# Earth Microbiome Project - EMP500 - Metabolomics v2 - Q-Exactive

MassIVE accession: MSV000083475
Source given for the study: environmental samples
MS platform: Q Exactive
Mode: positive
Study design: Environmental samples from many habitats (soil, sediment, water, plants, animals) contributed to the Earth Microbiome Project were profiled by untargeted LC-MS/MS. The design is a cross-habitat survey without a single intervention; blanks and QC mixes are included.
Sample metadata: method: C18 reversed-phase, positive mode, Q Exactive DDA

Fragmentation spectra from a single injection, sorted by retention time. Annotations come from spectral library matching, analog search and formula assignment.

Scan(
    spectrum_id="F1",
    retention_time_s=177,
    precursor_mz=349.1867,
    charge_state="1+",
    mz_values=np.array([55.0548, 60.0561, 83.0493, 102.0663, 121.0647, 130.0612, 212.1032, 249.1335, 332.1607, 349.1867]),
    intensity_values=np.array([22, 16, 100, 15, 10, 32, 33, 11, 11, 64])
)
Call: Tentative composition C17H25N4O4+.
Annotated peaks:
- 55.0548 C4H7+
- 83.0493 C5H7O+
- 102.0663 C3H8N3O+
- 121.0647 C8H9O+
- 130.0612 C4H8N3O2+
- 212.1032 C9H14N3O3+ loss of C8H11NO
- 332.1607 C17H22N3O4+ loss of NH3
- 349.1867 C17H25N4O4+ (precursor)
Chance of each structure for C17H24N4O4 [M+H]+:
- 0.39 N#CCCOCC(COCCC#N)(COCCC#N)COCCC#N
- 0.61 not listed

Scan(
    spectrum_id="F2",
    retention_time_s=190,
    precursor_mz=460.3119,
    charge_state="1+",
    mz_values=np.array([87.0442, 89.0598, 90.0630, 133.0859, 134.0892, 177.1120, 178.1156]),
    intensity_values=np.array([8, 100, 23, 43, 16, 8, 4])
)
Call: Likely formula C20H42O10 ([M+NH4]+, ion C20H46NO10+). Class: Organooxygen compounds.
Annotated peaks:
- 87.0442 C4H7O2+
- 89.0598 C4H9O2+
- 133.0859 C6H13O3+
- 177.1120 C8H17O4+
Chance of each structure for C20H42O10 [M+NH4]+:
- 0.48 OCCOCCOCCOCCOCCCCOCCOCCOCCOCCO
- 0.08 PEG-10EO, CCOCCOCCOCCOCCOCCOCCOCCOCCOCCO
- 0.44 not listed

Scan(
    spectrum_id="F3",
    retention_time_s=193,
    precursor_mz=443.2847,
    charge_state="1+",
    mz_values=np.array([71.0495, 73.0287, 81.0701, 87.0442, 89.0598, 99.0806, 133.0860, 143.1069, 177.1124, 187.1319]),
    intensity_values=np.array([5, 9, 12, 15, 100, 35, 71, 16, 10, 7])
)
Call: Likely formula C20H42O10 ([M+H]+, ion C20H43O10+).
Annotated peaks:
- 71.0495 C4H7O+
- 73.0287 C3H5O2+
- 81.0701 C6H9+
- 87.0442 C4H7O2+
- 89.0598 C4H9O2+
- 99.0806 C6H11O+
- 133.0860 C6H13O3+
- 143.1069 C8H15O2+
- 177.1124 C8H17O4+
Chance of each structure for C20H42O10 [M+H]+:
- 0.08 CCC(CO)(COCCOCCOCCO)COCCOCCOCCOCCO (in silico)
- 0.07 CCC(COCCOCCO)(COCCOCCO)COCCOCCOCCO
- 0.04 CCC(O)COCCOCCOCCOCCOCCOCCOCCOCCO
- 0.03 OCCOCCOCCOCCOCCCCC(O)COCCOCCOCCO (in silico)
- 0.78 not listed

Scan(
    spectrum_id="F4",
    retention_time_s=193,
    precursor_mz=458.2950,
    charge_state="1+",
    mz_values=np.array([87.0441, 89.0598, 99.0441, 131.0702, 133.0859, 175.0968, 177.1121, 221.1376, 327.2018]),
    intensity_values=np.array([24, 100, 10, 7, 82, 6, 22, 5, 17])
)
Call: Likely formula C20H40O10 ([M+NH4]+, ion C20H44NO10+).
Annotated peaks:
- 87.0441 C4H7O2+
- 89.0598 C4H9O2+
- 99.0441 C5H7O2+
- 131.0702 C6H11O3+
- 133.0859 C6H13O3+
- 175.0968 C8H15O4+
- 177.1121 C8H17O4+
- 221.1376 C10H21O5+
- 327.2018 C14H31O8+ loss of C6H13NO2
Chance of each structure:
- 0.15 1,4,7,10,13,16,19,22,25,28-decaoxacyclotriacontane, C1COCCOCCOCCOCCOCCOCCOCCOCCOCCO1 as [M+NH4]+
- 0.11 NCCOCCOCCOCCOCCOCCOCCOCCOCCOCCO as [M+H]+
- 0.08 C=COCCOCCOCCOCCOCCOCCOCCOCCOCCO as [M+NH4]+ (in silico)
- 0.66 not listed

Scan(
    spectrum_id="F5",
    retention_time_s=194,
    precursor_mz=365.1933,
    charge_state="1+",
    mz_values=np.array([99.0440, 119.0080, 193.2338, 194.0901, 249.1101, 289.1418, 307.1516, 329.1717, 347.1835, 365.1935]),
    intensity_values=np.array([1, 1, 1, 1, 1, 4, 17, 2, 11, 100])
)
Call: Likely formula C18H30O6 ([M+Na]+, ion C18H30NaO6+).
Annotated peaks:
- 99.0440 C5H7O2+
- 249.1101 C12H18NaO4+ loss of C6H12O2
- 289.1418 C15H22NaO4+ loss of C3H8O2
- 307.1516 C15H24NaO5+ loss of C3H6O
- 347.1835 C18H28NaO5+ loss of H2O
- 365.1935 C18H30NaO6+ (precursor)
Chance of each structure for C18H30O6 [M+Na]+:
- 0.06 2,3-Dinor-TXB2 (LMFA03030003), CCCCCC(O)C=CC1OC(O)CC(O)C1CC=CCC(=O)O
- 0.05 2,3-Dinor-6-keto-prostaglandin F1 a, CCCCCC(O)C=CC1C(O)CC(O)C1CC(=O)CCC(=O)O
- 0.89 not listed

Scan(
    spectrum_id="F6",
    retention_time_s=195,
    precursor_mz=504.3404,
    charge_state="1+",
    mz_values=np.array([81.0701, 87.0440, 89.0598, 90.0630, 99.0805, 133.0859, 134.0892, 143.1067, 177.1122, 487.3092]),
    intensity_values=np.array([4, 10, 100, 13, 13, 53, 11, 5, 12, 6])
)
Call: Likely formula C22H46O11 ([M+NH4]+, ion C22H50NO11+).
Annotated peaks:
- 81.0701 C6H9+
- 87.0440 C4H7O2+
- 89.0598 C4H9O2+
- 99.0805 C6H11O+
- 133.0859 C6H13O3+
- 143.1067 C8H15O2+
- 177.1122 C8H17O4+

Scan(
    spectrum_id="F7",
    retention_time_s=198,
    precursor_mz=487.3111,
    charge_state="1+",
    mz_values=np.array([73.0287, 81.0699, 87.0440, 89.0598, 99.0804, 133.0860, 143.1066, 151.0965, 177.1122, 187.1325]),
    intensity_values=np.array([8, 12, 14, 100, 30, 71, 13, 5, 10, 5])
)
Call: Composition C22H47O11+; not identified further.
Annotated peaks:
- 73.0287 C3H5O2+
- 81.0699 C6H9+
- 87.0440 C4H7O2+
- 89.0598 C4H9O2+
- 99.0804 C6H11O+
- 133.0860 C6H13O3+
- 143.1066 C8H15O2+
- 151.0965 C6H15O4+
- 177.1122 C8H17O4+
- 187.1325 C10H19O3+

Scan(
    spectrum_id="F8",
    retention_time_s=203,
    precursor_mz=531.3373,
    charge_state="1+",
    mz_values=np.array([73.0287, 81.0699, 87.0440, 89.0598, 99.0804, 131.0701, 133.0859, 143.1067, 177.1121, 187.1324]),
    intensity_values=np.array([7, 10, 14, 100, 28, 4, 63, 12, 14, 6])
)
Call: Composition C24H51O12+; not identified further. Class: Organooxygen compounds.
Annotated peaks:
- 73.0287 C3H5O2+
- 81.0699 C6H9+
- 87.0440 C4H7O2+
- 89.0598 C4H9O2+
- 99.0804 C6H11O+
- 131.0701 C6H11O3+
- 133.0859 C6H13O3+
- 143.1067 C8H15O2+
- 177.1121 C8H17O4+
- 187.1324 C10H19O3+

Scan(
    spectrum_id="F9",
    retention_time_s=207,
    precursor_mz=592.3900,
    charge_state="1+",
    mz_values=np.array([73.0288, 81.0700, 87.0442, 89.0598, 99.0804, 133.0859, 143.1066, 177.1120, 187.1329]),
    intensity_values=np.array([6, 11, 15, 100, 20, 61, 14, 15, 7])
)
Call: Likely formula C26H54O13 ([M+NH4]+, ion C26H58NO13+). Class: Organooxygen compounds.
Annotated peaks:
- 73.0288 C3H5O2+
- 81.0700 C6H9+
- 87.0442 C4H7O2+
- 89.0598 C4H9O2+
- 99.0804 C6H11O+
- 133.0859 C6H13O3+
- 143.1066 C8H15O2+
- 177.1120 C8H17O4+
- 187.1329 C10H19O3+

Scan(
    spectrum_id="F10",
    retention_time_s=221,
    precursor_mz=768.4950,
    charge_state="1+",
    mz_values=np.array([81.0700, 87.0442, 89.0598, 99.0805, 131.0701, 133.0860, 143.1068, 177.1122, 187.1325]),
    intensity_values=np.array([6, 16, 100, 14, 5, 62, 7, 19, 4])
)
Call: Likely formula C34H70O17 ([M+NH4]+, ion C34H74NO17+).
Annotated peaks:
- 81.0700 C6H9+
- 87.0442 C4H7O2+
- 89.0598 C4H9O2+
- 99.0805 C6H11O+
- 131.0701 C6H11O3+
- 133.0860 C6H13O3+
- 143.1068 C8H15O2+
- 177.1122 C8H17O4+
- 187.1325 C10H19O3+
Chance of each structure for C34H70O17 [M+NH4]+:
- 0.07 CCC(CO)(COCCOCCOCCOCCOCCOCCOCCO)COCCOCCOCCOCCOCCOCCOCCO (in silico)
- 0.04 CCC(COCCOCCOCCOCCO)(COCCOCCOCCOCCOCCO)COCCOCCOCCOCCOCCO (in silico)
- 0.89 not listed

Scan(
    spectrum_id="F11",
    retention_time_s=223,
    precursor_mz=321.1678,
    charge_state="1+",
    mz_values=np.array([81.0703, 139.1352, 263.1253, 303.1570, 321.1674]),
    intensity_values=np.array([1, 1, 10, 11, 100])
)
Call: Likely formula C16H26O5 ([M+Na]+, ion C16H26NaO5+).
Annotated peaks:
- 81.0703 C6H9+
- 263.1253 C13H20NaO4+ loss of C3H6O
- 303.1570 C16H24NaO4+ loss of H2O
- 321.1674 C16H26NaO5+ (precursor)

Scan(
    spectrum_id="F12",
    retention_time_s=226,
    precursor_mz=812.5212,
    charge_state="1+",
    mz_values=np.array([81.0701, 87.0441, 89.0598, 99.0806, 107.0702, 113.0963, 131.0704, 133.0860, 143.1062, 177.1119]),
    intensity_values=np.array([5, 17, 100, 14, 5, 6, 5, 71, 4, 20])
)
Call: Likely formula C36H74O18 ([M+NH4]+, ion C36H78NO18+).
Annotated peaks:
- 81.0701 C6H9+
- 87.0441 C4H7O2+
- 89.0598 C4H9O2+
- 99.0806 C6H11O+
- 107.0702 C4H11O3+
- 113.0963 C7H13O+
- 131.0704 C6H11O3+
- 133.0860 C6H13O3+
- 143.1062 C8H15O2+
- 177.1119 C8H17O4+
Chance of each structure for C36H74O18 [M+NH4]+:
- 0.30 CCC(COCCOCCOCCOCCOCCO)(COCCOCCOCCOCCOCCO)COCCOCCOCCOCCOCCO
- 0.05 CCC(COCCOCCOCCOCCO)(COCCOCCOCCOCCO)COCCOCCOCCOCCOCCOCCOCCO (in silico)
- 0.04 CCC(CO)(COCCOCCOCCOCCOCCOCCOCCO)COCCOCCOCCOCCOCCOCCOCCOCCO (in silico)
- 0.61 not listed

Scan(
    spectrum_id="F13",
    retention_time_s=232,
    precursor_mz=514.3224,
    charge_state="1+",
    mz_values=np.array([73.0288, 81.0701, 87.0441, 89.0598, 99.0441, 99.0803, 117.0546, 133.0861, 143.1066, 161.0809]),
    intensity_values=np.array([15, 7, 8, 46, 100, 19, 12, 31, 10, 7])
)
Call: Likely formula C23H44O11 ([M+NH4]+, ion C23H48NO11+).
Annotated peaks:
- 73.0288 C3H5O2+
- 81.0701 C6H9+
- 87.0441 C4H7O2+
- 89.0598 C4H9O2+
- 99.0441 C5H7O2+
- 99.0803 C6H11O+
- 117.0546 C5H9O3+
- 133.0861 C6H13O3+
- 143.1066 C8H15O2+
- 161.0809 C7H13O4+

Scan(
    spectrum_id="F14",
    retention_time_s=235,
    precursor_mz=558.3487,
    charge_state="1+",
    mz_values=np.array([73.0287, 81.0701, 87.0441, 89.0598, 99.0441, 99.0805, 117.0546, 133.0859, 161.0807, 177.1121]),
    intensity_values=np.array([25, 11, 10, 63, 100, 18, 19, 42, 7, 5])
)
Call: Likely formula C25H48O12 ([M+NH4]+, ion C25H52NO12+).
Annotated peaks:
- 73.0287 C3H5O2+
- 81.0701 C6H9+
- 87.0441 C4H7O2+
- 89.0598 C4H9O2+
- 99.0441 C5H7O2+
- 99.0805 C6H11O+
- 117.0546 C5H9O3+
- 133.0859 C6H13O3+
- 161.0807 C7H13O4+
- 177.1121 C8H17O4+

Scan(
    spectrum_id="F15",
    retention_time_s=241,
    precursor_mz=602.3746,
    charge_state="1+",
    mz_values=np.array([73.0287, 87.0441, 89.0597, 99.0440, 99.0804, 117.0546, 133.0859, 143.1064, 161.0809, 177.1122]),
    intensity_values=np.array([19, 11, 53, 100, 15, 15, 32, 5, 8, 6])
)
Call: Likely formula C27H52O13 ([M+NH4]+, ion C27H56NO13+).
Annotated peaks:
- 73.0287 C3H5O2+
- 87.0441 C4H7O2+
- 89.0597 C4H9O2+
- 99.0440 C5H7O2+
- 99.0804 C6H11O+
- 117.0546 C5H9O3+
- 133.0859 C6H13O3+
- 143.1064 C8H15O2+
- 161.0809 C7H13O4+
- 177.1122 C8H17O4+

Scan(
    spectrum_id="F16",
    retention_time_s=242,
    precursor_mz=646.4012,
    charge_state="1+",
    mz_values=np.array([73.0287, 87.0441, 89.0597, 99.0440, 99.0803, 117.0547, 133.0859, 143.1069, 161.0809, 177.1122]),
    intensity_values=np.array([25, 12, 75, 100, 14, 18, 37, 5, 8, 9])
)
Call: Likely formula C29H56O14 ([M+NH4]+, ion C29H60NO14+). Class: Carboxylic acids and derivatives.
Annotated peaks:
- 73.0287 C3H5O2+
- 87.0441 C4H7O2+
- 89.0597 C4H9O2+
- 99.0440 C5H7O2+
- 99.0803 C6H11O+
- 117.0547 C5H9O3+
- 133.0859 C6H13O3+
- 143.1069 C8H15O2+
- 161.0809 C7H13O4+
- 177.1122 C8H17O4+
Chance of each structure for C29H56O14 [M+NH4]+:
- 0.21 C#CCOCCOCCOCCOCCOCCOCCOCCOCCOCCOCCOCCOCCOCCO
- 0.79 not listed

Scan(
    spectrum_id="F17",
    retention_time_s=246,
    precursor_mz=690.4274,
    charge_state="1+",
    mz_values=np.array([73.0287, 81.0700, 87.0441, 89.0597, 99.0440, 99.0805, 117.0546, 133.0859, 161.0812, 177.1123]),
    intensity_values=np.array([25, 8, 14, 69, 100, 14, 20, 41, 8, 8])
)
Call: Likely formula C31H60O15 ([M+NH4]+, ion C31H64NO15+).
Annotated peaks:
- 73.0287 C3H5O2+
- 81.0700 C6H9+
- 87.0441 C4H7O2+
- 89.0597 C4H9O2+
- 99.0440 C5H7O2+
- 99.0805 C6H11O+
- 117.0546 C5H9O3+
- 133.0859 C6H13O3+
- 161.0812 C7H13O4+
- 177.1123 C8H17O4+
Chance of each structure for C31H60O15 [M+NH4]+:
- 0.19 C#CCOCCOCCOCCOCCOCCOCCOCCOCCOCCOCCOCCOCCOCCOCCO
- 0.06 C=CC(=O)OCCOCCOCCOCCOCCOCCOCCOCCOCCOCCOCCOCCOCCOCC
- 0.75 not listed

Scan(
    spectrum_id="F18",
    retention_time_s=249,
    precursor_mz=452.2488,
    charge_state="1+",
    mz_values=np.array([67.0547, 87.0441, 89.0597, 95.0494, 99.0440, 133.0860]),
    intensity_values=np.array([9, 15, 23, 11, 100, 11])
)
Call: Formula C20H34O10 ([M+NH4]+), rings plus double bonds: 4. No structure assigned.
Annotated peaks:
- 67.0547 C5H7+
- 87.0441 C4H7O2+
- 89.0597 C4H9O2+
- 95.0494 C6H7O+
- 99.0440 C5H7O2+
- 133.0860 C6H13O3+

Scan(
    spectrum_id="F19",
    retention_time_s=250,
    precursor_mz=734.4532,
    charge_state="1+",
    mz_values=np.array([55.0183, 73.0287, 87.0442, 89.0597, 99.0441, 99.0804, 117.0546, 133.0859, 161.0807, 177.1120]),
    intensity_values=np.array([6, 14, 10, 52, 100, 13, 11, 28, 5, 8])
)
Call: Likely formula C33H64O16 ([M+NH4]+, ion C33H68NO16+).
Annotated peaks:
- 55.0183 C3H3O+
- 73.0287 C3H5O2+
- 87.0442 C4H7O2+
- 89.0597 C4H9O2+
- 99.0441 C5H7O2+
- 99.0804 C6H11O+
- 117.0546 C5H9O3+
- 133.0859 C6H13O3+
- 161.0807 C7H13O4+
- 177.1120 C8H17O4+

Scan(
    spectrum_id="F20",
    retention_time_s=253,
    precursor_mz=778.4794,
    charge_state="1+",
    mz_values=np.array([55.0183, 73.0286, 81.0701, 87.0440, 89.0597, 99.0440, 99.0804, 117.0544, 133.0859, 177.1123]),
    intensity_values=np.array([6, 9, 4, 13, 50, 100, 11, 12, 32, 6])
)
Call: Likely formula C35H68O17 ([M+NH4]+, ion C35H72NO17+).
Annotated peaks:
- 55.0183 C3H3O+
- 73.0286 C3H5O2+
- 81.0701 C6H9+
- 87.0440 C4H7O2+
- 89.0597 C4H9O2+
- 99.0440 C5H7O2+
- 99.0804 C6H11O+
- 117.0544 C5H9O3+
- 133.0859 C6H13O3+
- 177.1123 C8H17O4+
Chance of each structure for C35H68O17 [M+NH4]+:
- 0.16 C#CCOCCOCCOCCOCCOCCOCCOCCOCCOCCOCCOCCOCCOCCOCCOCCOCCO
- 0.84 not listed

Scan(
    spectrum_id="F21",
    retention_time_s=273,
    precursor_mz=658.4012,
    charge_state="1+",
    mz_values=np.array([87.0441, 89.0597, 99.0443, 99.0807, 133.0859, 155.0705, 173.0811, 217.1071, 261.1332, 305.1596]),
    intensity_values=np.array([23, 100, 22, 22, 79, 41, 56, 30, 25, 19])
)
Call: Best formula C30H56O14 as [M+NH4]+; not identified further.
Annotated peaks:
- 87.0441 C4H7O2+
- 89.0597 C4H9O2+
- 99.0443 C5H7O2+
- 99.0807 C6H11O+
- 133.0859 C6H13O3+
- 155.0705 C8H11O3+
- 173.0811 C8H13O4+
- 217.1071 C10H17O5+
- 261.1332 C12H21O6+
- 305.1596 C14H25O7+

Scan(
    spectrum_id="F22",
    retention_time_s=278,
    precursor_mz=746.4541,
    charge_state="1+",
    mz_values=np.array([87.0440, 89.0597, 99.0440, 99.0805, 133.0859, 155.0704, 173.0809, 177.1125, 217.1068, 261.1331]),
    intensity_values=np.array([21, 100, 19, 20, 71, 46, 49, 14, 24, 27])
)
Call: Likely formula C34H64O16 ([M+NH4]+, ion C34H68NO16+).
Annotated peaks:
- 87.0440 C4H7O2+
- 89.0597 C4H9O2+
- 99.0440 C5H7O2+
- 99.0805 C6H11O+
- 133.0859 C6H13O3+
- 155.0704 C8H11O3+
- 173.0809 C8H13O4+
- 177.1125 C8H17O4+
- 217.1068 C10H17O5+
- 261.1331 C12H21O6+

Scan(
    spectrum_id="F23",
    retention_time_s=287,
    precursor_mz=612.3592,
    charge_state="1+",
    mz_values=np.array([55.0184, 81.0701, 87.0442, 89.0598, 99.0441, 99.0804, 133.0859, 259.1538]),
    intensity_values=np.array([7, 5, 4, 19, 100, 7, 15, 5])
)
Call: Likely formula C28H50O13 ([M+NH4]+, ion C28H54NO13+).
Annotated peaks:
- 55.0184 C3H3O+
- 81.0701 C6H9+
- 87.0442 C4H7O2+
- 89.0598 C4H9O2+
- 99.0441 C5H7O2+
- 99.0804 C6H11O+
- 133.0859 C6H13O3+
- 259.1538 C13H23O5+

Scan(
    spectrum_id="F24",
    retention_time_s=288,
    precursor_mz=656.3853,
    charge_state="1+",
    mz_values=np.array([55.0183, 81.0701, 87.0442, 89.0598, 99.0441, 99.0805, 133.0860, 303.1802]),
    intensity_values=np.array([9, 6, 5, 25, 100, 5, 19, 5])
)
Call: Likely formula C30H54O14 ([M+NH4]+, ion C30H58NO14+).
Annotated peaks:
- 55.0183 C3H3O+
- 81.0701 C6H9+
- 87.0442 C4H7O2+
- 89.0598 C4H9O2+
- 99.0441 C5H7O2+
- 99.0805 C6H11O+
- 133.0860 C6H13O3+
- 303.1802 C15H27O6+

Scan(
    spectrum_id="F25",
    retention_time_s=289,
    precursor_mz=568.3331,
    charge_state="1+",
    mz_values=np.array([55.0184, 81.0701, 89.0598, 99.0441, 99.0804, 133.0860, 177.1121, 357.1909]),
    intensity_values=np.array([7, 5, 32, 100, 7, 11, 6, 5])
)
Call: Likely formula C26H46O12 ([M+NH4]+, ion C26H50NO12+).
Annotated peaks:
- 55.0184 C3H3O+
- 81.0701 C6H9+
- 89.0598 C4H9O2+
- 99.0441 C5H7O2+
- 99.0804 C6H11O+
- 133.0860 C6H13O3+
- 177.1121 C8H17O4+

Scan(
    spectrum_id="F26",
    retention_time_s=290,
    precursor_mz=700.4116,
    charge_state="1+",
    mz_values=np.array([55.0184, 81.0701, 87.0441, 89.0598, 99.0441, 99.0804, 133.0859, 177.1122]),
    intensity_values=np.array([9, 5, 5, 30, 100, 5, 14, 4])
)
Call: Likely formula C32H58O15 ([M+NH4]+, ion C32H62NO15+).
Annotated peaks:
- 55.0184 C3H3O+
- 81.0701 C6H9+
- 87.0441 C4H7O2+
- 89.0598 C4H9O2+
- 99.0441 C5H7O2+
- 99.0804 C6H11O+
- 133.0859 C6H13O3+
- 177.1122 C8H17O4+

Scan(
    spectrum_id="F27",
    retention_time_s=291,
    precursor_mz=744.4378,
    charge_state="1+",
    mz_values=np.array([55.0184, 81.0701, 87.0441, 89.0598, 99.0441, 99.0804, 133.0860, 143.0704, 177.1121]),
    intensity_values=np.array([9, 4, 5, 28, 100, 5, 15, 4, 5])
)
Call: Likely formula C34H62O16 ([M+NH4]+, ion C34H66NO16+).
Annotated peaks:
- 55.0184 C3H3O+
- 81.0701 C6H9+
- 87.0441 C4H7O2+
- 89.0598 C4H9O2+
- 99.0441 C5H7O2+
- 99.0804 C6H11O+
- 133.0860 C6H13O3+
- 143.0704 C7H11O3+
- 177.1121 C8H17O4+

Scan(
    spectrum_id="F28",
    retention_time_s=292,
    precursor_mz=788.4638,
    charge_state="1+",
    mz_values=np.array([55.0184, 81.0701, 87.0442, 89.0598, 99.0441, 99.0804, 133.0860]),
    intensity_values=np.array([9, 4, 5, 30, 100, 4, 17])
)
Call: Likely formula C36H66O17 ([M+NH4]+, ion C36H70NO17+).
Annotated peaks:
- 55.0184 C3H3O+
- 81.0701 C6H9+
- 87.0442 C4H7O2+
- 89.0598 C4H9O2+
- 99.0441 C5H7O2+
- 99.0804 C6H11O+
- 133.0860 C6H13O3+

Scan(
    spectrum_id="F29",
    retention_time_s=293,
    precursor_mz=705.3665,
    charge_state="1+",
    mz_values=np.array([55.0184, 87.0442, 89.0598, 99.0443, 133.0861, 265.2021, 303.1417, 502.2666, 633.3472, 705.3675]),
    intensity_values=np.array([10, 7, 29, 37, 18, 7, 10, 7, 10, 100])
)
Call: Likely formula C32H58O15 ([M+Na]+, ion C32H58NaO15+). This ion alone may not settle the call.
Annotated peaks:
- 55.0184 C3H3O+
- 87.0442 C4H7O2+
- 89.0598 C4H9O2+
- 99.0443 C5H7O2+
- 133.0861 C6H13O3+
- 303.1417 C12H24NaO7+
- 705.3675 C32H58NaO15+ (precursor)

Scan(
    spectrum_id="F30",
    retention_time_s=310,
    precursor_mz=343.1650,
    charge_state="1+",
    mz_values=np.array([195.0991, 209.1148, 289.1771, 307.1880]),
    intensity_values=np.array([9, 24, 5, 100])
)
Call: Unassigned.

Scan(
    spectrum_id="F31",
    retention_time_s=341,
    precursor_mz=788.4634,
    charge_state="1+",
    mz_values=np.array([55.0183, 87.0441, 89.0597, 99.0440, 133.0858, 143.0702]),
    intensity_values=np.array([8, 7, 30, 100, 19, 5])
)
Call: Likely formula C36H66O17 ([M+NH4]+, ion C36H70NO17+).
Annotated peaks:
- 55.0183 C3H3O+
- 87.0441 C4H7O2+
- 89.0597 C4H9O2+
- 99.0440 C5H7O2+
- 133.0858 C6H13O3+
- 143.0702 C7H11O3+

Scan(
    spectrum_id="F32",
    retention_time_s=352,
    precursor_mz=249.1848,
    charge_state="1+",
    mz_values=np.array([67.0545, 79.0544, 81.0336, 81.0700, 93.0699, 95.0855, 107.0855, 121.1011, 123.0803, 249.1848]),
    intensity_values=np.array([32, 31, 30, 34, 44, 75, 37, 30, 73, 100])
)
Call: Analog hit: FA 18:3;O | [M+H-H2O]+ | delta -28.0313 | -C2H4. 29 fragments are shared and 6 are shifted. That gives C16H25O2+. Treat the relationship as a lead only.
Annotated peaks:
- 67.0545 C5H7+ loss of C11H18O2
- 79.0544 C6H7+ loss of C10H18O2
- 81.0336 C5H5O+ loss of C11H20O
- 81.0700 C6H9+ loss of C10H16O2
- 93.0699 C7H9+ loss of C9H16O2
- 95.0855 C7H11+ loss of C9H14O2
- 107.0855 C8H11+ loss of C8H14O2
- 121.1011 C9H13+ loss of C7H12O2
- 123.0803 C8H11O+ loss of C8H14O
- 249.1848 C16H25O2+ (precursor)

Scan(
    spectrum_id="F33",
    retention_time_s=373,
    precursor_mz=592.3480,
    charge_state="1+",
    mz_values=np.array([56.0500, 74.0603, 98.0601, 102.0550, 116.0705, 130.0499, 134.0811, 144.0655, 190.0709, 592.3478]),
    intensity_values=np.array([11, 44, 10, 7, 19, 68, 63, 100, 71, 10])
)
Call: Formula only (level 4): ion C32H50NO9+; adduct uncertain.
Annotated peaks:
- 56.0500 C3H6N+
- 74.0603 C3H8NO+
- 98.0601 C5H8NO+
- 102.0550 C4H8NO2+
- 116.0705 C5H10NO2+
- 130.0499 C5H8NO3+
- 134.0811 C5H12NO3+
- 144.0655 C6H10NO3+
- 190.0709 C7H12NO5+
- 592.3478 C32H50NO9+ (precursor)

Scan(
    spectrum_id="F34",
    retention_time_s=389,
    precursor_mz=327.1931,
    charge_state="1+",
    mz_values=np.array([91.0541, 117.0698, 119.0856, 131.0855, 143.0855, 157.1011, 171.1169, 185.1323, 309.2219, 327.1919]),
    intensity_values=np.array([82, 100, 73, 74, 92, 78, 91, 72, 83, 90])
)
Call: Composition C19H28NaO3+; not identified further. This ion alone may not settle the call.
Annotated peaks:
- 91.0541 C7H7+
- 117.0698 C9H9+
- 119.0856 C9H11+
- 131.0855 C10H11+ loss of C9H17NaO3
- 143.0855 C11H11+ loss of C8H17NaO3
- 157.1011 C12H13+ loss of C7H15NaO3
- 171.1169 C13H15+ loss of C6H13NaO3
- 185.1323 C14H17+ loss of C5H11NaO3
- 327.1919 C19H28NaO3+ (precursor)

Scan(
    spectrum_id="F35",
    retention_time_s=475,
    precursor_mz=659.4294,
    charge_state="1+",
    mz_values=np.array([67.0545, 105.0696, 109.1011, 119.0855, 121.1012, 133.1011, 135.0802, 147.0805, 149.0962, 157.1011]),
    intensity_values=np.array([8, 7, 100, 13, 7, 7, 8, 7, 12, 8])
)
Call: Tentative: Fucoxanthin (C42H58O6, [M+H]+), CC(=O)OC1CC(C)(C)C(=C=CC(C)=CC=CC(C)=CC=CC=C(C)C=CC=C(C)C(=O)CC23OC2(C)CC(O)CC3(C)C)C(C)(O)C1, or a close isomer.
Annotated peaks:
- 67.0545 C5H7+
- 105.0696 C8H9+
- 109.1011 C8H13+
- 119.0855 C9H11+
- 121.1012 C9H13+
- 133.1011 C10H13+
- 135.0802 C9H11O+
- 147.0805 C10H11O+
- 149.0962 C10H13O+
- 157.1011 C12H13+

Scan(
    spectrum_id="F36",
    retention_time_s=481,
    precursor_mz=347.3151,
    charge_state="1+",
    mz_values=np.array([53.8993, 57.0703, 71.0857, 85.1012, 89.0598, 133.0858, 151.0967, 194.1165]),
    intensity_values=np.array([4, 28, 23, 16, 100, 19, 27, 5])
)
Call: Likely formula C20H42O4 ([M+H]+, ion C20H43O4+).
Annotated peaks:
- 57.0703 C4H9+
- 71.0857 C5H11+
- 85.1012 C6H13+
- 151.0967 C6H15O4+ loss of C14H28
Chance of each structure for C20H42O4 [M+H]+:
- 0.52 2-[2-(2-tetradecoxyethoxy)ethoxy]ethanol, CCCCCCCCCCCCCCOCCOCCOCCO
- 0.48 not listed
